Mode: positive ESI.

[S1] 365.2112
95.049 (395, C6H7O+), 111.081 (290, C7H11O+), 153.091 (546, C9H13O2+), 157.101 (395, C12H13+), 195.117 (349, C15H15+), 199.111 (545, C14H15O+), 200.119 (291, C14H16O+•), 211.111 (642, C15H15O+), 213.127 (999, C15H17O+), 365.211 (494, C24H29O3+ (precursor))
Result: The ion is C24H29O3+. Confidence 1.00. Retention time: 425 s.

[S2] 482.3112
145.101 (204), 153.091 (496, C9H13O2+), 171.117 (225, C13H15+), 173.096 (318, C12H13O+), 191.107 (477, C12H15O2+), 213.127 (479, C15H17O+), 231.138 (999, C15H19O2+), 307.169 (216), 365.211 (406, C24H29O3+), 383.222 (502, C24H31O4+ (C2H13NO3 lost))
Result: Likely formula C26H40O7 ([M+NH4]+, ion C26H44NO7+). Confidence 0.91. Retention time: 421 s.

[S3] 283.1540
107.086 (549, C8H11+), 111.081 (306, C7H11O+), 113.060 (613, C6H9O2+), 125.096 (309, C8H13O+), 181.086 (999, C10H13O3+), 181.122 (421, C11H17O2+), 205.122 (349, C13H17O2+ (C2H6O3 lost)), 223.133 (898, C13H19O3+ (C2H4O2 lost)), 225.111 (361, C12H17O4+ (C3H6O lost)), 265.143 (663, C15H21O4+ (H2O lost))
Result: The ion is C15H23O5+. Confidence 1.00. Retention time: 410 s.

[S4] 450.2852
95.050 (344, C6H7O+), 111.081 (173, C7H11O+), 137.060 (188, C8H9O2+), 145.101 (160), 149.096 (208), 153.091 (373, C9H13O2+), 213.127 (164, C15H17O+), 231.138 (245, C15H19O2+), 249.148 (999, C15H21O3+), 401.232 (277, C24H33O5+ (CH7NO lost))
Result: The ion is C25H40NO6+. Confidence 1.00. Retention time: 432 s.

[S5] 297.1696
95.086 (47, C7H11+), 97.065 (77, C6H9O+), 107.086 (46, C8H11+), 123.081 (100), 141.091 (178, C8H13O2+), 169.086 (999, C9H13O3+), 221.117 (138, C13H17O3+ (C3H8O2 lost)), 239.127 (44, C13H19O4+ (C3H6O lost)), 279.158 (166, C16H23O4+ (H2O lost)), 297.168 (105, C16H25O5+ (precursor))
Result: The ion is C16H25O5+. Confidence 1.00. Retention time: 421 s.
Ranked candidates for C16H24O5 [M+H]+: CCC1C(=O)OC2OC3(C)CCC4C(C)CCC1C24OO3 0.10; CC1CCC2C(C)(C)C(=O)OC3OC4(C)CCC1C32OO4 0.03; none of these 0.87

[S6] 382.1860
83.050 (139, C5H7O+), 137.060 (161, C8H9O2+), 151.075 (999, C9H11O2+), 191.106 (125, C12H15O2+), 231.101 (119, C14H15O3+), 301.143 (145, C18H21O4+ (CH7NO3 lost)), 303.159 (175, C18H23O4+ (CH5NO3 lost)), 305.138 (437, C17H21O5+ (C2H7NO2 lost)), 329.138 (195, C19H21O5+ (2 H2O + NH3 lost)), 347.148 (192, C19H23O6+ (H2O + NH3 lost))
Result: Likely formula C19H24O7 ([M+NH4]+, ion C19H28NO7+). Confidence 0.99. Retention time: 417 s.

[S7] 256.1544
82.029 (67, C4H4NO+), 100.112 (45, C6H14N+), 114.055 (180, C5H8NO2+), 129.055 (226, C6H9O3+), 142.050 (999, C6H8NO3+), 174.076 (36), 224.128 (51, C12H18NO3+ (CH4O lost)), 256.154 (310, C13H22NO4+ (precursor))
Result: The ion is C13H22NO4+. Confidence 0.99. Retention time: 410 s.

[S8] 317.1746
121.065 (395, C8H9O+), 135.080 (244), 149.096 (243), 187.111 (334, C13H15O+), 201.127 (247, C14H17O+), 205.122 (326, C13H17O2+), 243.137 (420, C16H19O2+ (C3H6O2 lost)), 271.169 (336, C18H23O2+ (CH2O2 lost)), 299.164 (197, C19H23O3+ (H2O lost)), 317.174 (999, C19H25O4+ (precursor))
Result: The ion is C19H25O4+. Confidence 0.99. Retention time: 426 s.

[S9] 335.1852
121.065 (900, C8H9O+), 135.080 (522), 181.086 (503, C10H13O3+), 187.112 (390, C13H15O+), 205.122 (943, C13H17O2+), 243.138 (405, C16H19O2+ (C3H8O3 lost)), 252.050 (332), 271.169 (437, C18H23O2+ (CH2O2 + H2O lost)), 317.174 (999, C19H25O4+ (H2O lost)), 335.184 (380, C19H27O5+ (precursor))
Result: The ion is C19H27O5+. Confidence 0.99. Retention time: 418 s.

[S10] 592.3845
95.050 (34, C6H7O+), 122.097 (65, C8H12N+), 140.107 (765, C8H14NO+), 149.096 (36), 532.363 (47, C31H50NO6+ (C2H4O2 lost)), 574.375 (112, C33H52NO7+ (H2O lost)), 592.386 (999, C33H54NO8+ (precursor))
Result: The ion is C33H54NO8+. Confidence 0.91. Retention time: 427 s.

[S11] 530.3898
89.060 (269, C4H9O2+), 101.060 (242, C5H9O2+), 103.076 (999, C5H11O2+), 115.076 (165, C6H11O2+), 117.091 (515, C6H13O2+), 147.102 (194, C7H15O3+), 161.117 (448, C8H17O3+), 175.133 (156, C9H19O3+), 205.143 (109, C10H21O4+), 219.159 (190, C11H23O4+)
Result: Likely formula C25H52O10 ([M+NH4]+, ion C25H56NO10+). Confidence 0.97. Retention time: 424 s.

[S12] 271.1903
81.070 (360, C6H9+), 85.065 (284, C5H9O+), 107.086 (143, C8H11+), 133.101 (173), 159.117 (170, C12H15+), 177.127 (152, C12H17O+ (C3H10O3 lost)), 193.159 (181, C13H21O+ (C2H6O3 lost)), 223.169 (163, C14H23O2+ (CH4O2 lost)), 235.169 (451, C15H23O2+ (2 H2O lost)), 253.180 (999, C15H25O3+ (H2O lost))
Result: Likely formula C15H26O4 ([M+H]+, ion C15H27O4+). Confidence 0.94. Retention time: 420 s.

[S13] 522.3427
81.070 (24), 93.070 (43, C7H9+), 95.050 (26, C6H7O+), 109.065 (25), 110.097 (620, C7H12N+), 416.316 (81, C26H42NO3+), 434.326 (163, C26H44NO4+ (C3H4O3 lost)), 486.321 (50, C29H44NO5+ (2 H2O lost)), 504.332 (191, C29H46NO6+ (H2O lost)), 522.343 (999, C29H48NO7+ (precursor))
Result: The ion is C29H48NO7+. Confidence 0.99. Retention time: 422 s.

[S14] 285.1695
83.086 (237, C6H11+), 113.060 (264, C6H9O2+), 121.101 (226), 191.106 (215, C12H15O2+ (C3H10O3 lost)), 209.117 (248, C12H17O3+ (C3H8O2 lost)), 221.153 (527, C14H21O2+ (CH2O2 + H2O lost)), 225.148 (979, C13H21O3+ (C2H4O2 lost)), 227.127 (244, C12H19O4+ (C3H6O lost)), 249.148 (584, C15H21O3+ (2 H2O lost)), 267.158 (999, C15H23O4+ (H2O lost))
Result: Likely formula C15H24O5 ([M+H]+, ion C15H25O5+). Confidence 0.95. Retention time: 424 s.

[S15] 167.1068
81.070 (174, C6H9+ (C4H6O2 lost)), 91.055 (178, C7H7+ (C3H8O2 lost)), 93.070 (176, C7H9+ (C3H6O2 lost)), 107.086 (112, C8H11+ (C2H4O2 lost)), 109.065 (570, C7H9O+ (C3H6O lost)), 121.065 (999, C8H9O+ (C2H6O lost)), 121.101 (844), 139.111 (125, C9H15O+ (CO lost)), 149.096 (894), 167.106 (112, C10H15O2+ (precursor))
Result: The ion is C10H15O2+. Confidence 1.00. Retention time: 430 s.

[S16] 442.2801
93.070 (390, C7H9+), 95.086 (331, C7H11+), 117.055 (406, C5H9O3+), 117.091 (712, C6H13O2+), 125.096 (951, C8H13O+), 131.070 (524, C6H11O3+), 135.080 (439), 153.091 (999, C9H13O2+), 245.153 (711), 393.227 (500, C22H33O6+ (CH7NO lost))
Result: Likely formula C23H36O7 ([M+NH4]+, ion C23H40NO7+). Confidence 0.94. Retention time: 412 s.

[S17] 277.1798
83.050 (394, C5H7O+), 93.070 (406, C7H9+), 95.086 (402, C7H11+), 125.096 (999, C8H13O+), 153.091 (724, C9H13O2+), 161.096 (318, C11H13O+), 163.075 (398, C10H11O2+), 217.122 (428, C14H17O2+ (C3H8O lost)), 245.153 (396, C16H21O2+ (CH4O lost)), 277.179 (357, C17H25O3+ (precursor))
Result: The ion is C17H25O3+. Confidence 1.00. Retention time: 408 s.

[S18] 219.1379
105.070 (48, C8H9+), 107.086 (367, C8H11+), 119.086 (49, C9H11+), 121.101 (42), 131.085 (36), 135.080 (999), 163.075 (43, C10H11O2+ (C4H8 lost)), 173.132 (89, C13H17+ (CH2O2 lost)), 191.143 (50, C13H19O+ (CO lost)), 219.138 (253, C14H19O2+ (precursor))
Result: The ion is C14H19O2+. Confidence 1.00. Retention time: 425 s.

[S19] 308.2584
87.045 (140, C4H7O2+), 98.061 (145, C5H8NO+), 104.071 (636, C4H10NO2+), 116.071 (430, C5H10NO2+), 170.118 (434, C9H16NO2+), 172.133 (437, C9H18NO2+), 184.133 (231, C10H18NO2+), 238.180 (360, C14H24NO2+ (C5H10 lost)), 240.196 (931, C14H26NO2+ (C5H8 lost)), 308.258 (999, C19H34NO2+ (precursor))
Result: The ion is C19H34NO2+. Confidence 1.00. Retention time: 429 s.

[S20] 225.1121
83.050 (127, C5H7O+), 109.029 (154, C6H5O2+), 109.101 (64, C8H13+), 119.086 (93, C9H11+), 137.096 (60, C9H13O+ (C3H4O3 lost)), 147.080 (77, C10H11O+ (C2H6O3 lost)), 165.091 (999, C10H13O2+ (C2H4O2 lost)), 169.049 (782, C8H9O4+ (C4H8 lost)), 193.086 (58, C11H13O3+ (CH4O lost)), 225.110 (64, C12H17O4+ (precursor))
Result: Likely formula C12H16O4 ([M+H]+, ion C12H17O4+). Confidence 0.94. Retention time: 415 s.

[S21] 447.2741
93.070 (304, C7H9+), 107.086 (272, C8H11+), 113.060 (364, C6H9O2+), 121.101 (288), 131.086 (266, C10H11+), 135.080 (483), 149.096 (999), 153.091 (608, C9H13O2+), 205.122 (288, C13H17O2+), 213.127 (274, C15H17O+)
Result: The ion is C26H39O6+. Confidence 1.00. Retention time: 406 s.

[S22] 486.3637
101.060 (144, C5H9O2+), 103.076 (661, C5H11O2+), 115.076 (171, C6H11O2+), 117.091 (999, C6H13O2+), 131.070 (87, C6H11O3+), 161.117 (336, C8H17O3+), 175.133 (332, C9H19O3+), 219.159 (177, C11H23O4+), 233.175 (83, C12H25O4+), 469.337 (112, C23H49O9+ (NH3 lost))
Result: Likely formula C23H48O9 ([M+NH4]+, ion C23H52NO9+). Confidence 0.99. Retention time: 421 s.

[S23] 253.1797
81.070 (999, C6H9+), 83.086 (292, C6H11+), 85.065 (463, C5H9O+), 97.065 (229, C6H9O+), 107.086 (360, C8H11+), 133.101 (347), 159.117 (281, C12H15+ (C3H10O3 lost)), 193.159 (269), 235.169 (318, C15H23O2+ (H2O lost)), 253.179 (271, C15H25O3+ (precursor))
Result: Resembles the [M+H]+ spectrum of b-Caryophyllene oxide (C=C1CCC2OC2(C)CCC2C1CC2(C)C, m/z 221.1900); the precursor differs by +O2. So [M+H]+ of C15H24O3. Treat the relationship as a lead only. Retention time: 418 s.

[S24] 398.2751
87.045 (102, C4H7O2+), 103.076 (44, C5H11O2+), 117.091 (44, C6H13O2+), 131.070 (763, C6H11O3+), 145.086 (999), 189.112 (65, C9H17O4+), 381.247 (40)
Result: Likely formula C18H36O8 ([M+NH4]+, ion C18H40NO8+). Confidence 0.94. Retention time: 413 s.

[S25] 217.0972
161.107 (177, C10H13N2+ (C2O2 lost)), 189.102 (539, C11H13N2O+ (CO lost)), 199.075 (27), 217.097 (999, C12H13N2O2+ (precursor))
Result: Likely formula C12H12N2O2 ([M+H]+, ion C12H13N2O2+). Confidence 0.70. Retention time: 407 s.

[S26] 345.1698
107.086 (660, C8H11+), 121.101 (495), 125.096 (999, C8H13O+), 167.107 (514, C10H15O2+), 173.096 (508, C12H13O+), 175.075 (533, C11H11O2+), 177.055 (659, C10H9O3+), 247.133 (644, C15H19O3+ (C5H6O2 lost)), 327.159 (500, C20H23O4+ (H2O lost)), 345.169 (875, C20H25O5+ (precursor))
Result: The ion is C20H25O5+. Confidence 1.00. Retention time: 432 s.

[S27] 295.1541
81.070 (507, C6H9+), 107.086 (485, C8H11+), 109.065 (636, C7H9O+), 111.044 (763, C6H7O2+), 137.096 (440, C9H13O+), 175.112 (999, C12H15O+), 217.122 (522, C14H17O2+ (C2H6O3 lost)), 235.132 (609, C14H19O3+ (C2H4O2 lost)), 277.143 (590, C16H21O4+ (H2O lost)), 295.154 (890, C16H23O5+ (precursor))
Result: The ion is C16H23O5+. Confidence 0.99. Retention time: 413 s.
Ranked candidates for C16H22O5 [M+H]+: CC1CCC23C(C)C(=O)OC4OC5(C)CCC1(C2OO5)C43 0.04; C=C1CC2OC3(CC(C)C2O1)CC(C)C1OC(=O)CC1O3 0.04; CC1=C(C=O)OC2OC3(C)CCC4C(C)CCC1C24OO3 0.03; none of these 0.89

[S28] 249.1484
107.086 (476, C8H11+), 125.060 (471, C7H9O2+), 125.096 (999, C8H13O+), 145.101 (289), 163.112 (307, C11H15O+ (C4H6O2 lost)), 189.127 (246, C13H17O+ (C2H4O2 lost)), 191.106 (432, C12H15O2+ (C3H6O lost)), 203.143 (267, C14H19O+ (CH2O2 lost)), 231.138 (306, C15H19O2+ (H2O lost)), 249.148 (645, C15H21O3+ (precursor))
Result: The ion is C15H21O3+. Confidence 1.00. Retention time: 421 s.

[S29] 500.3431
101.060 (32), 103.076 (243, C5H11O2+), 117.055 (152, C5H9O3+), 117.091 (54, C6H13O2+), 131.070 (999, C6H11O3+), 161.117 (54, C8H17O3+), 189.112 (39)
Result: Likely formula C23H46O10 ([M+NH4]+, ion C23H50NO10+). Confidence 0.93. Retention time: 428 s.

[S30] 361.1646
83.050 (483, C5H7O+), 121.065 (235, C8H9O+), 137.060 (221, C8H9O2+), 149.096 (164), 151.075 (281, C9H11O2+), 177.127 (292, C12H17O+), 205.122 (999, C13H17O2+), 235.132 (186, C14H19O3+), 277.107 (262, C15H17O5+ (C5H8O lost)), 361.163 (333, C20H25O6+ (precursor))
Result: Likely formula C20H24O6 ([M+H]+, ion C20H25O6+). Confidence 0.86. Retention time: 414 s.

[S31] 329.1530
81.070 (189, C6H9+), 102.038 (219, C4H8NS+), 161.107 (999, C10H13N2+), 162.022 (596, C5H8NO3S+), 166.123 (555, C10H16NO+), 189.055 (185), 198.095 (528, C10H16NOS+), 200.110 (278, C10H18NOS+), 205.097 (236, C11H13N2O2+), 224.110 (399, C12H18NOS+)
Result: Likely formula C15H24N2O4S ([M+H]+, ion C15H25N2O4S+). Likely class: Carboxylic acids and derivatives. Confidence 0.97. Retention time: 433 s.

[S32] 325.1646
81.070 (221, C6H9+), 109.065 (271, C7H9O+), 127.075 (999, C7H11O2+), 139.075 (257, C8H11O2+), 141.091 (233, C8H13O2+), 149.060 (256, C9H9O2+), 233.117 (490, C14H17O3+ (C3H8O3 lost)), 247.132 (242, C15H19O3+ (C2H6O3 lost)), 275.127 (292, C16H19O4+ (CH6O2 lost)), 325.166 (198, C17H25O6+ (precursor))
Result: Formula only (level 4): C17H24O6, [M+H]+. Retention time: 415 s.

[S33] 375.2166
83.050 (741, C5H7O+), 115.076 (342, C6H11O2+), 159.080 (392, C11H11O+), 161.096 (277, C11H13O+), 177.091 (448, C11H13O2+), 191.107 (552, C12H15O2+), 245.153 (329, C16H21O2+), 261.148 (999, C16H21O3+), 275.164 (480, C17H23O3+), 276.172 (376, C17H24O3+•)
Result: The ion is C22H31O5+. Confidence 1.00. Retention time: 429 s.

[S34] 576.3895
93.070 (81, C7H9+), 95.050 (80, C6H7O+), 105.070 (74, C8H9+), 114.055 (294, C5H8NO2+), 119.086 (70, C9H11+), 121.101 (73), 167.107 (162, C10H15O2+), 540.369 (82, C33H50NO5+ (2 H2O lost)), 558.379 (999, C33H52NO6+ (H2O lost)), 576.390 (653, C33H54NO7+ (precursor))
Result: The ion is C33H54NO7+. Confidence 1.00. Retention time: 423 s.

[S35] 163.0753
79.055 (69, C6H7+ (C4H4O2 lost)), 91.054 (243, C7H7+ (C3H4O2 lost)), 95.049 (124, C6H7O+ (C4H4O lost)), 107.086 (174, C8H11+ (C2O2 lost)), 117.070 (139, C9H9+ (CH2O2 lost)), 119.049 (158, C8H7O+ (C2H4O lost)), 121.065 (349, C8H9O+ (C2H2O lost)), 135.080 (421), 145.064 (70, C10H9O+ (H2O lost)), 163.075 (999, C10H11O2+ (precursor))
Result: The ion is C10H11O2+. Confidence 1.00. Retention time: 418 s.

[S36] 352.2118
121.065 (424, C8H9O+), 135.080 (123), 149.096 (104), 181.086 (302, C10H13O3+), 187.111 (141, C13H15O+), 205.122 (652, C13H17O2+), 243.138 (244, C16H19O2+), 271.169 (241, C18H23O2+ (CH7NO3 lost)), 299.164 (145, C19H23O3+ (2 H2O + NH3 lost)), 317.174 (999, C19H25O4+ (H2O + NH3 lost))
Result: The ion is C19H30NO5+. Confidence 1.00. Retention time: 427 s.

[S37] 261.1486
143.085 (375, C11H11+), 157.101 (749, C12H13+), 174.103 (415), 200.082 (433), 201.127 (409, C14H17O+ (C2H4O2 lost)), 203.106 (999, C13H15O2+ (C3H6O lost)), 215.118 (440), 243.112 (645), 243.138 (348, C16H19O2+ (H2O lost)), 261.148 (740, C16H21O3+ (precursor))
Result: The ion is C16H21O3+. Confidence 1.00. Retention time: 412 s.

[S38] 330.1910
99.044 (474, C5H7O2+), 163.075 (61, C10H11O2+), 181.086 (109, C10H13O3+), 203.107 (145, C13H15O2+), 221.117 (96, C13H17O3+), 245.117 (172, C15H17O3+ (CH11NO3 lost)), 263.128 (90, C15H19O4+ (CH9NO2 lost)), 281.138 (999, C15H21O5+ (CH7NO lost)), 295.154 (110, C16H23O5+ (H2O + NH3 lost)), 299.149 (48, C15H23O6+ (CH5N lost))
Result: Likely formula C16H24O6 ([M+NH4]+, ion C16H28NO6+). Confidence 0.95. Retention time: 416 s.

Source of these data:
Source given for the study: Bacillariophyta
MS platform: Q Exactive
Preparation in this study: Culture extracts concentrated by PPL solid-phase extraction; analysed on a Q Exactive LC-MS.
Extract: PPL solid-phase extraction
Project: Non-targeted metabolomics of diatom culture extracts
Keywords: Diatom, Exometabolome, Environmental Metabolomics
